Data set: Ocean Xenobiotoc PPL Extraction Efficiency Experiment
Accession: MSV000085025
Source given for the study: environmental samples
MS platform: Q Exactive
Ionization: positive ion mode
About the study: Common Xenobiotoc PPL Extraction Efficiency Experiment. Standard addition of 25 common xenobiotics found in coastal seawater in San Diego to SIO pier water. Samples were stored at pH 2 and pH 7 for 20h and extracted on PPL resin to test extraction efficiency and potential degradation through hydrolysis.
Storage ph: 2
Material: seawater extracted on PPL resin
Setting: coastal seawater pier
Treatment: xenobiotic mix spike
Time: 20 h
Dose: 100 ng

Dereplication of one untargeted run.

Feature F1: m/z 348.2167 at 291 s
348.2169 1.000 <precursor> / 316.1905 0.159 <C19H26NO3+ loss of CH4O> / 272.2006 0.102 <C18H26NO+ loss of C2H4O3> / 304.1908 0.100 <C18H26NO3+ loss of C2H4O> / 302.2111 0.069 / 200.1432 0.059 <C14H18N+> / 146.0963 0.035 <C10H12N+> / 187.1354 0.033 <C13H17N+•> / 89.0602 0.021 / 124.1122 0.021 <C8H14N+> / 172.1116 0.017 <C12H14N+> / 214.1588 0.017 <C15H20N+> / 133.0860 0.014 / 215.1666 0.011 / 286.2163 0.011 <C19H28NO+ loss of CH2O3> / 188.1434 0.010 <C13H18N+> / 330.1707 0.010 / 330.2068 0.010 <C20H28NO3+ loss of H2O> / 295.1171 0.009 / 330.1346 0.009 / 158.0961 0.009 <C11H12N+> / 313.1276 0.009
Interpretation: Composition C20H30NO4+; not identified further.

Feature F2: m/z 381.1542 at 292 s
381.1544 1.000 <precursor> / 363.1450 0.909 <C19H23O7+ loss of H2O> / 317.1391 0.833 <C18H21O5+ loss of CH2O2 + H2O> / 299.1281 0.650 <C18H19O4+ loss of CH6O4> / 345.1340 0.626 <C19H21O6+ loss of 2 H2O> / 271.1332 0.512 <C17H19O3+> / 257.1176 0.481 <C16H17O3+> / 229.1221 0.479 <C15H17O2+> / 185.1325 0.461 <C14H17+> / 335.1495 0.419 <C18H23O6+ loss of CH2O2> / 215.1066 0.401 <C14H15O2+> / 289.1439 0.385 <C17H21O4+ loss of C2H4O4> / 157.1010 0.378 <C12H13+> / 303.1240 0.363 <C17H19O5+ loss of C2H6O3> / 211.1121 0.354 <C15H15O+> / 243.1381 0.340 <C16H19O2+> / 183.1170 0.336 <C14H15+> / 225.1274 0.318 <C16H17O+> / 253.1227 0.318 <C17H17O2+> / 299.1642 0.316 / 171.1167 0.309 <C13H15+> / 345.1707 0.308
Interpretation: Likely formula C19H24O8 ([M+H]+, ion C19H25O8+).

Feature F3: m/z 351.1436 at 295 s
351.1435 1.000 <precursor> / 287.1282 0.521 <C17H19O4+ loss of CH2O2 + H2O> / 333.1346 0.512 <C18H21O6+ loss of H2O> / 305.1394 0.334 <C17H21O5+ loss of CH2O2> / 315.1228 0.304 <C18H19O5+ loss of 2 H2O> / 241.1223 0.291 <C16H17O2+> / 259.1324 0.285 / 333.1722 0.247 / 227.1066 0.231 <C15H15O2+> / 199.1116 0.229 <C14H15O+> / 171.1167 0.227 <C13H15+> / 287.1641 0.226 / 315.1596 0.220 / 269.1173 0.218 <C17H17O3+ loss of CH6O4> / 245.1162 0.213 / 157.1009 0.212 <C12H13+> / 145.1012 0.200 <C11H13+> / 159.1168 0.189 <C12H15+> / 213.1270 0.184 <C15H17O+> / 185.0960 0.175 <C13H13O+> / 273.1137 0.175 <C16H17O4+ loss of C2H6O3> / 203.1066 0.174 <C13H15O2+>
Interpretation: Composition C18H23O7+; not identified further.

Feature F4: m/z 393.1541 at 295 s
393.1540 1.000 <precursor> / 375.1455 0.378 <C20H23O7+ loss of H2O> / 329.1388 0.315 <C19H21O5+ loss of CH2O2 + H2O> / 347.1500 0.234 <C19H23O6+ loss of CH2O2> / 357.1338 0.231 <C20H21O6+ loss of 2 H2O> / 301.1440 0.221 <C18H21O4+ loss of C2H4O4> / 311.1281 0.204 <C19H19O4+ loss of CH6O4> / 283.1331 0.196 <C18H19O3+> / 241.1227 0.169 <C16H17O2+> / 269.1175 0.162 <C17H17O3+> / 255.1385 0.160 <C17H19O2+> / 287.1284 0.152 <C17H19O4+> / 357.1713 0.143 / 375.1845 0.142 / 157.1013 0.135 <C12H13+> / 173.0960 0.132 <C12H13O+> / 109.0651 0.130 <C7H9O+> / 315.1238 0.130 <C18H19O5+ loss of C2H6O3> / 229.1216 0.129 / 135.0806 0.128 <C9H11O+> / 311.1645 0.127 / 123.0809 0.126
Interpretation: Composition C20H25O8+; not identified further.

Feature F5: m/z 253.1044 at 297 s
253.1045 1.000 <precursor> / 193.0855 0.103 <C11H13O3+ loss of H5NaO2> / 235.1321 0.089 / 123.0807 0.079 / 207.1004 0.076 <C10H16NaO3+ loss of CH2O2> / 175.1117 0.076 / 147.0805 0.065 <C10H11O+> / 119.0858 0.062 <C9H11+> / 107.0859 0.062 <C8H11+> / 175.0754 0.061 <C11H11O2+ loss of H7NaO3> / 193.1221 0.061 / 161.0961 0.059 <C11H13O+ loss of H5NaO4> / 217.1220 0.058 / 235.0956 0.057 <C11H16NaO4+ loss of H2O> / 133.1013 0.057 / 189.0910 0.057 / 135.0806 0.055 <C9H11O+> / 165.0906 0.053 <C10H13O2+ loss of CH5NaO3> / 189.1274 0.050 / 147.1170 0.048 / 195.1012 0.047 <C11H15O3+ loss of H3NaO2> / 93.0704 0.047 <C7H9+>
Interpretation: Composition C11H18NaO5+; not identified further. Another ion of the same compound would help confirm this.

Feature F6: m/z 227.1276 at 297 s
123.0805 1.000 / 113.0599 0.562 <C6H9O2+> / 109.0651 0.540 <C7H9O+> / 191.1065 0.486 <C12H15O2+ loss of 2 H2O> / 121.1013 0.455 / 169.0858 0.441 <C9H13O3+ loss of C3H6O> / 149.0960 0.401 <C10H13O+ loss of C2H6O3> / 163.1116 0.355 <C11H15O+ loss of CH2O2 + H2O> / 209.1170 0.260 <C12H17O3+ loss of H2O> / 227.1272 0.243 <precursor> / 135.0804 0.240 <C9H11O+ loss of C3H8O3> / 145.1011 0.235 <C11H13+ loss of CH6O4> / 91.0547 0.219 <C7H7+> / 107.0858 0.161 <C8H11+> / 95.0496 0.123 <C6H7O+> / 99.0444 0.121 <C5H7O2+> / 167.1066 0.115 <C10H15O2+ loss of C2H4O2> / 97.0652 0.112 <C6H9O+> / 139.1117 0.110 <C9H15O+ loss of C3H4O3> / 111.0443 0.107 <C6H7O2+> / 173.0960 0.107 <C12H13O+ loss of 3 H2O> / 93.0703 0.106 <C7H9+>
Interpretation: Composition C12H19O4+; not identified further.

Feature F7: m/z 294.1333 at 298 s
294.1337 1.000 <precursor> / 276.1230 0.894 <C15H18NO4+ loss of H2O> / 150.0913 0.542 <C9H12NO+> / 258.1124 0.511 <C15H16NO3+ loss of 2 H2O> / 87.0446 0.259 <C4H7O2+> / 138.0913 0.156 <C8H12NO+> / 230.1171 0.150 / 248.1271 0.126 / 221.1172 0.126 <C13H17O3+ loss of C2H3NO2> / 202.1222 0.091 <C13H16NO+ loss of C2H4O4> / 276.1588 0.080 / 173.0812 0.077 <C8H13O4+> / 105.0550 0.077 <C4H9O3+> / 155.0704 0.076 <C8H11O3+> / 139.0389 0.074 <C7H7O3+> / 161.0961 0.064 <C11H13O+> / 203.1069 0.058 <C13H15O2+ loss of C2H5NO3> / 234.1117 0.057 / 191.0913 0.053 <C8H15O5+> / 262.1059 0.049 / 220.0967 0.048 <C12H14NO3+ loss of C3H6O2> / 83.0497 0.040 <C5H7O+>
Interpretation: Likely formula C15H19NO5 ([M+H]+, ion C15H20NO5+).

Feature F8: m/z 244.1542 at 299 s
167.1067 1.000 <C10H15O2+ loss of C2H7NO2> / 121.1014 0.787 / 123.0807 0.775 / 149.0961 0.569 <C10H13O+ loss of C2H9NO3> / 109.0652 0.315 <C7H9O+> / 209.1173 0.299 <C12H17O3+ loss of H2O + NH3> / 169.0859 0.288 <C9H13O3+ loss of C3H9NO> / 227.1277 0.270 <C12H19O4+ loss of NH3> / 99.0445 0.261 <C5H7O2+> / 163.1118 0.214 <C11H15O+ loss of CH7NO3> / 191.1066 0.199 <C12H15O2+ loss of 2 H2O + NH3> / 107.0859 0.181 <C8H11+> / 181.1223 0.172 <C11H17O2+ loss of CH5NO2> / 139.1118 0.169 <C9H15O+> / 113.0600 0.151 <C6H9O2+> / 93.0704 0.116 <C7H9+> / 95.0861 0.105 <C7H11+> / 135.0806 0.100 <C9H11O+> / 111.0808 0.100 <C7H11O+> / 185.1172 0.081 <C10H17O3+ loss of C2H5NO> / 125.0963 0.068 <C8H13O+> / 153.1273 0.058 <C10H17O+ loss of C2H5NO3>
Interpretation: Composition C12H22NO4+; not identified further.

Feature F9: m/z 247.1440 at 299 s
202.1227 1.000 <C13H16NO+ loss of CH3NO> / 247.1447 0.645 <precursor> / 230.1176 0.299 <C14H16NO2+ loss of NH3> / 174.0914 0.151 <C11H12NO+ loss of C3H7NO> / 170.0893 0.137 / 174.1277 0.126 <C12H16N+ loss of C2H3NO2> / 212.1071 0.086 <C14H14NO+ loss of H2O + NH3> / 110.0684 0.086 / 109.0652 0.067 <C7H9O+> / 143.0697 0.048 / 169.0867 0.046 / 159.1167 0.045 <C12H15+ loss of C2H4N2O2> / 176.1070 0.039 / 200.0944 0.036 / 193.1225 0.033 / 147.1168 0.033 / 188.1070 0.033 / 218.1053 0.032 / 124.0850 0.032 / 157.1014 0.031 / 148.1119 0.030 / 187.1117 0.029
Interpretation: Composition C14H19N2O2+; not identified further.

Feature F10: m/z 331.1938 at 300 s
331.1946 1.000 <precursor> / 81.0705 0.154 <C6H9+> / 173.1325 0.133 <C13H17+> / 93.0704 0.130 <C7H9+> / 95.0860 0.112 <C7H11+> / 107.0859 0.106 <C8H11+> / 135.0805 0.092 <C9H11O+> / 121.0651 0.074 <C8H9O+> / 123.1170 0.072 <C9H15+> / 129.0735 0.066 <C7H13S+> / 121.1014 0.063 / 163.0749 0.058 <C10H11O2+> / 95.0496 0.054 <C6H7O+> / 187.1481 0.050 <C14H19+> / 103.0394 0.048 <C4H7O3+> / 131.0856 0.044 <C10H11+> / 83.0861 0.044 <C6H11+> / 79.0548 0.038 <C6H7+> / 153.0910 0.037 <C9H13O2+> / 181.0860 0.036 <C10H13O3+> / 109.0651 0.036 <C7H9O+> / 177.0906 0.035 <C11H13O2+>
Interpretation: Best formula C17H30O4S as [M+H]+; not identified further.

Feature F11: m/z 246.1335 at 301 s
169.0858 1.000 <C9H13O3+ loss of C2H7NO2> / 109.0650 0.847 <C7H9O+> / 123.0805 0.169 / 81.0704 0.164 <C6H9+> / 111.0442 0.108 <C6H7O2+> / 127.0754 0.068 <C7H11O2+> / 151.0753 0.040 / 79.0548 0.036 / 141.0909 0.023 / 211.1326 0.013
Interpretation: Likely formula C11H16O5 ([M+NH4]+, ion C11H20NO5+).

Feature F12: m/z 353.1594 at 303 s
353.1594 1.000 <precursor> / 335.1498 0.795 <C18H23O6+ loss of H2O> / 289.1440 0.748 <C17H21O4+ loss of CH2O2 + H2O> / 317.1388 0.646 <C18H21O5+ loss of 2 H2O> / 243.1378 0.523 <C16H19O2+> / 271.1333 0.509 <C17H19O3+ loss of CH6O4> / 229.1218 0.448 / 215.1067 0.396 <C14H15O2+> / 187.1119 0.355 <C13H15O+> / 157.1012 0.348 <C12H13+> / 307.1551 0.345 <C17H23O5+ loss of CH2O2> / 233.1160 0.332 / 201.1276 0.332 <C14H17O+> / 275.1286 0.321 <C16H19O4+ loss of C2H6O3> / 173.0962 0.310 <C12H13O+> / 119.0858 0.308 <C9H11+> / 261.1491 0.305 <C16H21O3+ loss of C2H4O4> / 161.0962 0.302 <C11H13O+> / 145.1012 0.298 <C11H13+> / 203.1066 0.290 <C13H15O2+> / 289.1082 0.290 <C16H17O5+ loss of C2H8O2> / 335.1117 0.288
Interpretation: Likely formula C18H24O7 ([M+H]+, ion C18H25O7+).

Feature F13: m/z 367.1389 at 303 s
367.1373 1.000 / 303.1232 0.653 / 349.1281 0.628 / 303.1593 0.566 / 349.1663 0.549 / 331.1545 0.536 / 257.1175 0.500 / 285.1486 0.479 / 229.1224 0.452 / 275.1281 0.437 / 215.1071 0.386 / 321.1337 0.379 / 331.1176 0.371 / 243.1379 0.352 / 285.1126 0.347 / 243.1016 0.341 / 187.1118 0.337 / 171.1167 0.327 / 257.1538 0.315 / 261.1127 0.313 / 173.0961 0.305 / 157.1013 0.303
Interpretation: No confident match or formula.

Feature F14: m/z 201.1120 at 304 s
141.0910 1.000 <C8H13O2+ loss of C2H4O2> / 109.0651 0.495 <C7H9O+ loss of C3H8O3> / 123.0806 0.244 / 95.0860 0.184 <C7H11+> / 81.0705 0.165 <C6H9+> / 169.0859 0.143 <C9H13O3+ loss of CH4O> / 183.1016 0.090 <C10H15O3+ loss of H2O> / 137.0961 0.068 <C9H13O+ loss of CH2O2 + H2O> / 99.0809 0.061 <C6H11O+> / 137.0598 0.057 <C8H9O2+ loss of C2H8O2> / 119.0858 0.052 <C9H11+ loss of CH6O4> / 109.1014 0.045 <C8H13+ loss of C2H4O4> / 141.1468 0.038 / 151.0753 0.035 / 79.0548 0.032 / 165.0910 0.027 / 93.0704 0.027 / 95.0496 0.026 / 99.0445 0.026 / 83.0497 0.023 / 155.1066 0.022 / 85.0654 0.021
Interpretation: Likely formula C10H16O4 ([M+H]+, ion C10H17O4+).

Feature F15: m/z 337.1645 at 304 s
337.1657 1.000 <precursor> / 319.1554 0.782 <C18H23O5+ loss of H2O> / 301.1437 0.631 <C18H21O4+ loss of 2 H2O> / 273.1487 0.626 <C17H21O3+ loss of CH2O2 + H2O> / 319.1187 0.536 / 273.1133 0.473 <C16H17O4+ loss of C2H8O2> / 255.1383 0.446 <C17H19O2+ loss of CH6O4> / 157.1011 0.443 <C12H13+> / 291.1238 0.433 <C16H19O5+ loss of C2H6O> / 171.1167 0.428 <C13H15+> / 288.1423 0.424 / 245.1176 0.409 <C15H17O3+ loss of C3H8O3> / 217.1217 0.405 / 231.1376 0.377 <C15H19O2+> / 231.1013 0.365 <C14H15O3+> / 187.1120 0.349 <C13H15O+> / 213.1271 0.344 <C15H17O+> / 203.1066 0.344 <C13H15O2+> / 173.0961 0.344 <C12H13O+> / 227.1071 0.343 <C15H15O2+> / 119.0858 0.329 <C9H11+> / 159.1167 0.328 <C12H15+>
Interpretation: Likely formula C18H24O6 ([M+H]+, ion C18H25O6+).

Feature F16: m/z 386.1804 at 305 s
351.1451 1.000 <C18H23O7+ loss of H2O + NH3> / 333.1346 0.687 <C18H21O6+ loss of 2 H2O + NH3> / 305.1395 0.667 <C17H21O5+ loss of CH7NO3> / 369.1545 0.454 <C18H25O8+ loss of NH3> / 323.1503 0.406 <C17H23O6+ loss of CH5NO2> / 287.1290 0.402 <C17H19O4+ loss of CH9NO4> / 259.1342 0.296 <C16H19O3+> / 315.1238 0.246 <C18H19O5+ loss of H9NO3> / 333.1710 0.229 / 245.1172 0.227 <C15H17O3+> / 291.1240 0.219 <C16H19O5+ loss of C2H9NO3> / 277.1448 0.208 <C16H21O4+> / 273.1132 0.171 <C16H17O4+> / 309.1344 0.171 <C16H21O6+ loss of C2H7NO2> / 217.1221 0.167 <C14H17O2+> / 351.1808 0.156 / 231.1378 0.155 <C15H19O2+> / 241.1226 0.152 <C16H17O2+> / 263.1291 0.146 <C15H19O4+> / 231.1023 0.146 / 315.1602 0.143 / 351.1071 0.140
Interpretation: Likely formula C18H24O8 ([M+NH4]+, ion C18H28NO8+).

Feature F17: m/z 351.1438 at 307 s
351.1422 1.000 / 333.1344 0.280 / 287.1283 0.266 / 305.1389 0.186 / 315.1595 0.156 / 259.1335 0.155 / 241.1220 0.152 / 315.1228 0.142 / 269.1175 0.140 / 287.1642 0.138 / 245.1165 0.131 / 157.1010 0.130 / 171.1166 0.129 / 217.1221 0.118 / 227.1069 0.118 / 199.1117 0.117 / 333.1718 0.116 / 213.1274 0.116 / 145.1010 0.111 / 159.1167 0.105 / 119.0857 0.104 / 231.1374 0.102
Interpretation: No annotation.

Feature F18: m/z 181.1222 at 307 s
109.0651 1.000 <C7H9O+ loss of C4H8O> / 123.0806 0.710 / 121.1014 0.375 / 163.1117 0.226 <C11H15O+ loss of H2O> / 95.0860 0.220 <C7H11+ loss of C4H6O2> / 181.1219 0.212 <precursor> / 99.0445 0.197 <C5H7O2+ loss of C6H10> / 93.0704 0.178 <C7H9+ loss of C4H8O2> / 139.1117 0.152 <C9H15O+ loss of C2H2O> / 107.0859 0.151 <C8H11+ loss of C3H6O2> / 81.0705 0.141 <C6H9+> / 121.0651 0.107 <C8H9O+ loss of C3H8O> / 135.0805 0.107 <C9H11O+ loss of C2H6O> / 95.0496 0.101 <C6H7O+ loss of C5H10O> / 135.1168 0.099 <C10H15+ loss of CH2O2> / 105.0702 0.099 <C8H9+ loss of C3H8O2> / 79.0548 0.096 <C6H7+> / 145.1011 0.095 <C11H13+ loss of 2 H2O> / 139.0754 0.086 <C8H11O2+ loss of C3H6> / 97.0652 0.062 <C6H9O+ loss of C5H8O> / 163.0753 0.052 / 125.0962 0.049 <C8H13O+ loss of C3H4O>
Interpretation: Composition C11H17O2+; not identified further.

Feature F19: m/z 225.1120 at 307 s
225.1117 1.000 <precursor> / 99.0445 0.760 <C5H7O2+> / 123.0806 0.449 / 155.1066 0.348 <C9H15O2+ loss of C3H2O2> / 107.0859 0.312 <C8H11+> / 165.0910 0.300 <C10H13O2+ loss of C2H4O2> / 109.0651 0.294 <C7H9O+> / 183.1379 0.285 / 167.1067 0.278 <C10H15O2+ loss of C2H2O2> / 137.0961 0.245 <C9H13O+ loss of C3H4O3> / 179.1066 0.244 <C11H15O2+ loss of CH2O2> / 149.0961 0.236 <C10H13O+ loss of C2H4O3> / 207.1376 0.224 / 207.1013 0.205 <C12H15O3+ loss of H2O> / 121.1014 0.175 / 119.0858 0.169 <C9H11+> / 97.0652 0.155 <C6H9O+> / 95.0860 0.150 <C7H11+> / 161.0961 0.142 <C11H13O+ loss of CH2O2 + H2O> / 165.1274 0.138 / 133.1012 0.134 / 83.0497 0.131 <C5H7O+>
Interpretation: Composition C12H17O4+; not identified further.

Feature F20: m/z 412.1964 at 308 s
377.1597 1.000 <C20H25O7+ loss of H2O + NH3> / 157.0862 0.865 <C8H13O3+> / 359.1489 0.695 <C20H23O6+ loss of 2 H2O + NH3> / 331.1544 0.689 <C19H23O5+ loss of CH7NO3> / 395.1708 0.599 <C20H27O8+ loss of NH3> / 313.1436 0.485 <C19H21O4+ loss of CH9NO4> / 349.1649 0.438 <C19H25O6+ loss of CH5NO2> / 377.1212 0.375 / 285.1488 0.368 <C18H21O3+> / 113.0600 0.328 <C6H9O2+> / 331.1173 0.293 / 395.1317 0.285 / 349.1275 0.268 / 341.1386 0.263 <C20H21O5+ loss of H9NO3> / 271.1331 0.247 <C17H19O3+> / 303.1594 0.215 <C18H23O4+> / 243.1379 0.207 <C16H19O2+> / 317.1388 0.199 <C18H21O5+ loss of C2H9NO3> / 299.1280 0.197 <C18H19O4+> / 203.1065 0.192 <C13H15O2+> / 359.1115 0.192 / 157.1011 0.191 <C12H13+>
Interpretation: Likely formula C20H26O8 ([M+NH4]+, ion C20H30NO8+).
